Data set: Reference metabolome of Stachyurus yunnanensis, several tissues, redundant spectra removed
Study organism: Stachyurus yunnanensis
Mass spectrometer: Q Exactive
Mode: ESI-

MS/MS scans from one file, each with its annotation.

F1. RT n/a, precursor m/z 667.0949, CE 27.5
TALL (25-100%) | 151.0039	178.9988	509.0363 [C24H13O13-]
MEDIUM (5-25%) | 63.0240 [C5H3-]	83.0139 [C4H3O2-]	107.0141	125.0247 [C6H5O3-]	169.0144 [C7H5O5-]	260.0328 [C13H8O6-•]	261.0402 [C13H9O6-]	273.0393	283.0244	311.0202	329.0300 [C16H9O8-]	419.0408	437.0512 [C22H13O10-]	573.0687 [C29H17O13- (C2H6O4 lost)]	617.0586 [C30H17O15- (CH6O2 lost)]
Annotation: Ion formula probably C31H23O17-. (p = 0.86)

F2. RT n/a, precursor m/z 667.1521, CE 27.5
TALL (25-100%) | 239.0562 [C11H11O6-]
MEDIUM (5-25%) | 107.0505 [C7H7O-]	133.0661 [C9H9O-]	149.0610 [C9H9O2-]	177.0559 [C10H9O3-]	179.0351 [C9H7O4-]	211.0248 [C9H7O6-]	271.0462 [C11H11O8-]	331.0687 [C13H15O10-]
SHORT (0-5%) | 72.9930	87.0089	91.0555	125.0245	135.0453	163.0403	169.0149 [C7H5O5-]	240.0600	301.0007
Annotation: Ion formula probably C29H31O18-. (p = 0.89)

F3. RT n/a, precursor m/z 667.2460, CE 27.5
TALL (25-100%) | 59.0138 [C2H3O2-]
MEDIUM (5-25%) | 71.0139 [C3H3O2-]	73.0295 [C3H5O2-]	89.0245 [C3H5O3-]	101.0245 [C4H5O3-]	113.0244 [C5H5O3-]	161.0458 [C6H9O5-]
SHORT (0-5%) | 83.0139	85.0296	96.9602	119.0350 [C4H7O4-]	125.0248	127.0768	143.0352	149.0455 [C5H9O5-]	171.0667 [C8H11O4-]	179.0559	221.0670
Annotation: Ion formula probably C28H43O18-. (p = 0.66)

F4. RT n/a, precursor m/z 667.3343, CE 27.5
TALL (25-100%) | 109.0660 [C7H9O-]	207.1028 [C12H15O3-]	223.1341 [C13H19O3-]	225.1134 [C12H17O4-]	649.3224 [C34H49O12- (H2O lost)]	667.3336 [precursor]
MEDIUM (5-25%) | 59.0138 [C2H3O2-]	71.0139 [C3H3O2-]	89.0245 [C3H5O3-]	101.0245 [C4H5O3-]	163.1130 [C11H15O-]	195.1393 [C12H19O2-]	205.1231 [C13H17O2-]	253.0928 [C9H17O8-]	395.2235 [C25H31O4-]	413.2336 [C25H33O5-]	431.2450 [C25H35O6-]	461.2034 [C21H33O11-]
Annotation: Likely formula C34H52O13 ([M-H]-, ion C34H51O13-). (p = 0.85)

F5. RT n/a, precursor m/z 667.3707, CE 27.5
TALL (25-100%) | 59.0139 [C2H3O2-]	71.0139 [C3H3O2-]	113.0246 [C5H5O3-]	607.3494 [C33H51O10- (C2H4O2 lost)]	625.3598 [C33H53O11- (C2H2O lost)]
MEDIUM (5-25%) | 73.0295 [C3H5O2-]	83.0139 [C4H3O2-]	85.0296 [C4H5O2-]	89.0246 [C3H5O3-]	101.0245 [C4H5O3-]	301.1820 [C19H25O3-]	319.1920 [C19H27O4-]	445.2958 [C27H41O5-]	463.3061 [C27H43O6-]	483.3000	589.3392 [C33H49O9- (C2H6O3 lost)]	608.3522	667.3748 [precursor]
Annotation: The ion is C35H55O12-. Class: Steroids and steroid derivatives. (p = 0.99)

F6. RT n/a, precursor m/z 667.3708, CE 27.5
TALL (25-100%) | 59.0139 [C2H3O2-]	71.0139 [C3H3O2-]	607.3492 [C33H51O10- (C2H4O2 lost)]	625.3591 [C33H53O11- (C2H2O lost)]
MEDIUM (5-25%) | 73.0295 [C3H5O2-]	85.0296 [C4H5O2-]	89.0246 [C3H5O3-]	101.0246 [C4H5O3-]	113.0246 [C5H5O3-]	263.1654 [C16H23O3-]	301.1810 [C19H25O3-]	445.2958 [C27H41O5-]	463.3067 [C27H43O6-]	589.3387 [C33H49O9- (C2H6O3 lost)]	608.3527	667.3705 [precursor]
SHORT (0-5%) | 83.0140 [C4H3O2-]	319.1920 [C19H27O4-]
Annotation: The ion is C35H55O12-. Class: Steroids and steroid derivatives. (p = 0.99)

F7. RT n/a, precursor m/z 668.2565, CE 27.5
TALL (25-100%) | 59.0138 [C2H3O2-]	71.0139 [C3H3O2-]	89.0245 [C3H5O3-]	101.0244 [C4H5O3-]	119.0351 [C4H7O4-]	179.0563 [C6H11O6-]
MEDIUM (5-25%) | 85.0296 [C4H5O2-]	113.0246 [C5H5O3-]	125.0246 [C6H5O3-]	143.0350 [C6H7O4-]	149.0459 [C5H9O5-]	161.0457 [C6H9O5-]	169.0150 [C7H5O5-]	178.9990	625.3588
SHORT (0-5%) | 87.0089 [C3H3O3-]	95.0139 [C5H3O2-]	151.0039
Annotation: The ion is C31H42NO15-. (p = 0.94)

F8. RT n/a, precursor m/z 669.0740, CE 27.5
TALL (25-100%) | 151.0039	178.9988
MEDIUM (5-25%) | 63.0240 [C5H3-]	65.0033 [C4HO-]	83.0139 [C4H3O2-]	107.0140	125.0247 [C6H5O3-]	153.0197 [C7H5O4-]	169.0144 [C7H5O5-]	181.0145 [C8H5O5-]	193.0142 [C9H5O5-]	255.0293	259.0243 [C13H7O6-]	283.0255	299.0196	435.0376	451.0292
SHORT (0-5%) | 419.0409
Annotation: Likely formula C30H22O18 ([M-H]-, ion C30H21O18-). (p = 0.80)

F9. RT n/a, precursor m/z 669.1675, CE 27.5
TALL (25-100%) | 239.0562 [C11H11O6-]
MEDIUM (5-25%) | 107.0505 [C7H7O-]	133.0660 [C9H9O-]	149.0608 [C9H9O2-]	177.0558 [C10H9O3-]	179.0351 [C9H7O4-]	429.1042 [C18H21O12-]
SHORT (0-5%) | 72.9931	87.0089	91.0554	125.0244	135.0455	169.0141	195.0667	211.0255	221.0454	240.0599	271.0452
Annotation: Likely formula C29H34O18 ([M-H]-, ion C29H33O18-). (p = 0.91)

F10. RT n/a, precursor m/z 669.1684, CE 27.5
TALL (25-100%) | 178.9987	345.0253 [C16H9O9-]	669.1683 [precursor]
MEDIUM (5-25%) | 59.0137 [C2H3O2-]	125.0244 [C6H5O3-]	149.0246 [C8H5O3-]	151.0042	155.1083 [C9H15O2-]	169.0141 [C7H5O5-]	175.0043	274.0123	302.0072	303.0128	346.0339 [C16H10O9-•]	360.0500 [C17H12O9-•]	361.0561 [C17H13O9-]	421.1870 [C22H29O8-]	609.2579
Annotation: Likely formula C29H34O18 ([M-H]-, ion C29H33O18-). Class: Flavonoids. (p = 0.99)

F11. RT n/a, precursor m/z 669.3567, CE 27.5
TALL (25-100%) | 145.0296 [C9H5O2-]	633.3803 [C39H53O7- (HCl lost)]
MEDIUM (5-25%) | 61.9883	117.0345 [C8H5O-]	119.0504 [C8H7O-]	209.1186 [C12H17O3-]	634.3820
SHORT (0-5%) | 78.9592	109.0659	163.0403 [C9H7O3-]	171.1027	207.1028	223.1338	277.2191	301.0301	315.0262	513.3253	628.0988
Annotation: The ion is C39H54ClO7-. (p = 0.96)

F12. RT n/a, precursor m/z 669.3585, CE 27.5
TALL (25-100%) | 145.0297 [C9H5O2-]	633.3802 [C39H53O7- (HCl lost)]
MEDIUM (5-25%) | 59.0138 [C2H3O2-]	61.9883	78.9593 [CClO2-]	117.0348 [C8H5O-]	209.1184 [C12H17O3-]	315.0254	634.3857
SHORT (0-5%) | 123.0097	125.0245	152.9967	163.0403	169.0146 [C7H5O5-]	171.1030	207.1030 [C12H15O3-]	301.0279	316.0316
Annotation: The ion is C39H54ClO7-. (p = 0.96)

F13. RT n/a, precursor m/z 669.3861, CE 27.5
TALL (25-100%) | 150.0686 [C9H10O2-•]	507.3322 [C29H47O7-]	669.3876 [precursor]
MEDIUM (5-25%) | 59.0138 [C2H3O2-]	61.9884	149.0608 [C9H9O2-]	163.0766 [C10H11O2-]	164.0842 [C10H12O2-•]	179.1082 [C11H15O2-]	327.2188 [C18H31O5-]	446.3040 [C27H42O5-•]	461.3255
SHORT (0-5%) | 125.0245 [C6H5O3-]	178.1002	313.0582 [C13H13O9-]	489.3196	506.3270	658.5380
Annotation: The ion is C35H57O12-. (p = 0.98)

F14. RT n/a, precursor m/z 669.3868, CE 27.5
TALL (25-100%) | 59.0139 [C2H3O2-]	609.3649 [C33H53O10- (C2H4O2 lost)]
MEDIUM (5-25%) | 71.0139 [C3H3O2-]	89.0246 [C3H5O3-]	101.0246 [C4H5O3-]
SHORT (0-5%) | 57.0346	85.0297	113.0246 [C5H5O3-]	119.0351 [C4H7O4-]	161.0459	179.0561	187.1348	409.2233	465.2515	610.3671
Annotation: The ion is C35H57O12-. Class: Steroids and steroid derivatives. (p = 0.93)

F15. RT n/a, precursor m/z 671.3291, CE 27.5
TALL (25-100%) | 207.1029 [C12H15O3-]	209.1185 [C12H17O3-]
MEDIUM (5-25%) | 59.0138 [C2H3O2-]	71.0139 [C3H3O2-]	83.0503 [C5H7O-]	109.0660 [C7H9O-]	163.1130 [C11H15O-]	225.1135 [C12H17O4-]	227.1291 [C12H19O4-]	253.0932 [C9H17O8-]	399.2181 [C24H31O5-]	417.2292 [C24H33O6-]	461.2030 [C21H33O11-]	635.3076 [C33H47O12- (2 H2O lost)]	653.3190 [C33H49O13- (H2O lost)]	671.3290 [precursor]
SHORT (0-5%) | 97.0296 [C5H5O2-]	101.0245 [C4H5O3-]
Annotation: Likely formula C33H52O14 ([M-H]-, ion C33H51O14-). (p = 0.81)

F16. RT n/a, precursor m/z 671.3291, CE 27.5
TALL (25-100%) | 207.1028 [C12H15O3-]	209.1184 [C12H17O3-]	225.1132 [C12H17O4-]
MEDIUM (5-25%) | 59.0138 [C2H3O2-]	71.0138 [C3H3O2-]	83.0503 [C5H7O-]	97.0293 [C5H5O2-]	101.0246 [C4H5O3-]	109.0659 [C7H9O-]	163.1129 [C11H15O-]	227.1292 [C12H19O4-]	253.0925 [C9H17O8-]	399.2169 [C24H31O5-]	417.2282 [C24H33O6-]	461.2030 [C21H33O11-]	635.3052	653.3177 [C33H49O13- (H2O lost)]	671.3284 [precursor]
Annotation: Likely formula C33H52O14 ([M-H]-, ion C33H51O14-). (p = 0.81)

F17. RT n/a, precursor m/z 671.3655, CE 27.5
TALL (25-100%) | 59.0139 [C2H3O2-]	611.3442 [C32H51O11- (C2H4O2 lost)]
MEDIUM (5-25%) | 71.0138 [C3H3O2-]	83.0503 [C5H7O-]	85.0296 [C4H5O2-]	89.0244 [C3H5O3-]	159.1029 [C8H15O3-]	301.1811 [C19H25O3-]	319.1918 [C19H27O4-]	461.2908 [C27H41O6-]	479.3017 [C27H43O7-]	593.3353 [C32H49O10- (C2H6O3 lost)]	612.3491	671.3647 [precursor]
SHORT (0-5%) | 57.0346 [C3H5O-]	115.0764	149.0457	267.1388
Annotation: Likely formula C32H52O11 ([M+CH3COO]-, ion C34H55O13-). Class: Steroids and steroid derivatives. (p = 0.95).
Candidates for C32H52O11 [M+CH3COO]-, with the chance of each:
11% CC(C)(O)CCC(O)C(C)(O)C1CCC2(O)C3=CC(=O)C4CC(O)C(OC5OCC(O)C(O)C5O)CC4(C)C3CCC12C (in silico)
10% CC(C)(O)CCC(O)C(C)(O)C1CCC2(O)C3=CC(=O)C4CC(OC5OCC(O)C(O)C5O)C(O)CC4(C)C3CCC12C
6% CC(C)(O)CCC(OC1OCC(O)C(O)C1O)C(C)(O)C1CCC2(O)C3=CC(=O)C4CC(O)C(O)CC4(C)C3CCC12C
73% something else

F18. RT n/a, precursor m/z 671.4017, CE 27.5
TALL (25-100%) | 150.0687 [C9H10O2-•]	509.3485 [C29H49O7-]	671.4025 [precursor]
MEDIUM (5-25%) | 61.9884	163.0766 [C10H11O2-]	179.1078 [C11H15O2-]	448.3177	463.3443 [C28H47O5-]
SHORT (0-5%) | 59.0138 [C2H3O2-]	125.0248 [C6H5O3-]	149.0608 [C9H9O2-]	164.0843 [C10H12O2-•]	178.1000	209.1186 [C12H17O3-]	225.1142 [C12H17O4-]	329.2332 [C18H33O5-]	491.3371 [C29H47O6-]	508.3463
Annotation: The ion is C35H59O12-. Class: Prenol lipids. (p = 0.94)

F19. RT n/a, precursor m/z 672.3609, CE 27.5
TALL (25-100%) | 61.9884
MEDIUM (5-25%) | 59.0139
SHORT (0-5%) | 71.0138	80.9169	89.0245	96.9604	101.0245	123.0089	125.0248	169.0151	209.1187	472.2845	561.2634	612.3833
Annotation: Unknown.

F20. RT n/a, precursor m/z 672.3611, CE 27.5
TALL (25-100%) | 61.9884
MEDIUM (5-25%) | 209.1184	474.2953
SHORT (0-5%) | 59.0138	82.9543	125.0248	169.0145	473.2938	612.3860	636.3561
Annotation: Not annotated.

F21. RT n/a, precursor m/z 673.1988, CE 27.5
TALL (25-100%) | 239.0562 [C11H11O6-]
MEDIUM (5-25%) | 107.0505 [C7H7O-]	133.0659 [C9H9O-]	149.0609 [C9H9O2-]	177.0559 [C10H9O3-]	179.0351 [C9H7O4-]	433.1350 [C18H25O12-]
SHORT (0-5%) | 59.0138	72.9931	91.0554	123.0086	125.0242	135.0451	169.0144	195.0663	240.0603	275.0210	300.9980
Annotation: The ion is C29H37O18-. (p = 0.98)

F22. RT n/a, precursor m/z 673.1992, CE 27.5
TALL (25-100%) | 179.0351 [C9H7O4-]	239.0563 [C11H11O6-]
MEDIUM (5-25%) | 107.0504 [C7H7O-]	133.0660 [C9H9O-]	149.0610 [C9H9O2-]	177.0559 [C10H9O3-]	433.1363 [C18H25O12-]
SHORT (0-5%) | 87.0087	121.0295	123.0086	123.0452	151.0040	152.0113	169.0142	195.0662	240.0596	255.0508	417.1050
Annotation: The ion is C29H37O18-. (p = 0.98)

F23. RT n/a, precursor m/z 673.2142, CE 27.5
TALL (25-100%) | 169.0144 [C7H5O5-]	211.0249 [C9H7O6-]	271.0461 [C11H11O8-]	331.0673 [C13H15O10-]
MEDIUM (5-25%) | 124.0166 [C6H4O3-•]	125.0246 [C6H5O3-]	168.0066 [C7H4O5-•]	283.0977 [C17H15O4-]	311.0928 [C18H15O5-]	326.1163	673.2126 [precursor]
SHORT (0-5%) | 59.0138 [C2H3O2-]	71.0139	107.0140	123.0088	151.0040	272.0494	341.1395
Annotation: Likely formula C33H38O15 ([M-H]-, ion C33H37O15-). (p = 1.00)

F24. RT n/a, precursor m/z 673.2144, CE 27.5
TALL (25-100%) | 125.0246 [C6H5O3-]	169.0144 [C7H5O5-]	673.2143 [precursor]
MEDIUM (5-25%) | 107.0140	123.0091	124.0168 [C6H4O3-•]	151.0038	160.0533 [C10H8O2-•]	183.0300 [C8H7O5-]	313.0573 [C13H13O9-]
SHORT (0-5%) | 59.0139	71.0138 [C3H3O2-]	139.0038	140.0121	159.0458	168.0067	175.0767 [C11H11O2-]	329.1404 [C19H21O5-]
Annotation: Likely formula C33H38O15 ([M-H]-, ion C33H37O15-). (p = 0.98)

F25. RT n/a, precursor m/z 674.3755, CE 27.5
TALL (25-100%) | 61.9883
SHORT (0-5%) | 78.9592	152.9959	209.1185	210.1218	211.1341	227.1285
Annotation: No annotation.

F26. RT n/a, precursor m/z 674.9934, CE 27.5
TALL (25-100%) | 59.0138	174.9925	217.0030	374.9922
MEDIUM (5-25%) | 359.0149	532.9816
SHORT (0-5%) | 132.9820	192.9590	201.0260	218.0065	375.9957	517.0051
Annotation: Unassigned.

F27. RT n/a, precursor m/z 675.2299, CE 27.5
TALL (25-100%) | 125.0246 [C6H5O3-]	169.0144 [C7H5O5-]	675.2297 [precursor]
MEDIUM (5-25%) | 107.0140	123.0090	124.0169 [C6H4O3-•]	151.0038	168.0067 [C7H4O5-•]	505.2090 [C26H33O10-]	523.2190 [C26H35O11-]
SHORT (0-5%) | 59.0138	69.0344	95.0139	139.0035	140.0115	170.0178	211.0246	313.0568 [C13H13O9-]
Annotation: The ion is C33H39O15-. (p = 1.00)

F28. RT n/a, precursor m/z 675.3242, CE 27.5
TALL (25-100%) | 185.1184 [C10H17O3-]	209.1184 [C12H17O3-]	675.3248 [precursor]
MEDIUM (5-25%) | 59.0139 [C2H3O2-]	71.0139 [C3H3O2-]	83.0504 [C5H7O-]	101.0246 [C4H5O3-]	210.1218	227.1290 [C12H19O4-]	253.0929 [C9H17O8-]	480.1779
SHORT (0-5%) | 61.9884	125.0973 [C8H13O-]	163.1126 [C11H15O-]	167.1081 [C10H15O2-]	171.1028 [C9H15O3-]	228.1323	465.1979 [C20H33O12-]
Annotation: Likely formula C32H52O15 ([M-H]-, ion C32H51O15-). (p = 0.93)

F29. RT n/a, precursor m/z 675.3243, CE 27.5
TALL (25-100%) | 169.1235 [C10H17O2-]	207.1027 [C12H15O3-]	209.1184 [C12H17O3-]	213.1135 [C11H17O4-]
MEDIUM (5-25%) | 59.0138 [C2H3O2-]	71.0138 [C3H3O2-]	109.0660 [C7H9O-]	151.1130 [C10H15O-]	163.1133 [C11H15O-]	171.1028 [C9H15O3-]	197.1181 [C11H17O3-]	210.1219	211.1367	225.1135 [C12H17O4-]	227.1293 [C12H19O4-]	253.0928 [C9H17O8-]	449.2044 [C20H33O11-]	657.3127 [C32H49O14- (H2O lost)]
Annotation: The ion is C32H51O15-. (p = 0.99)
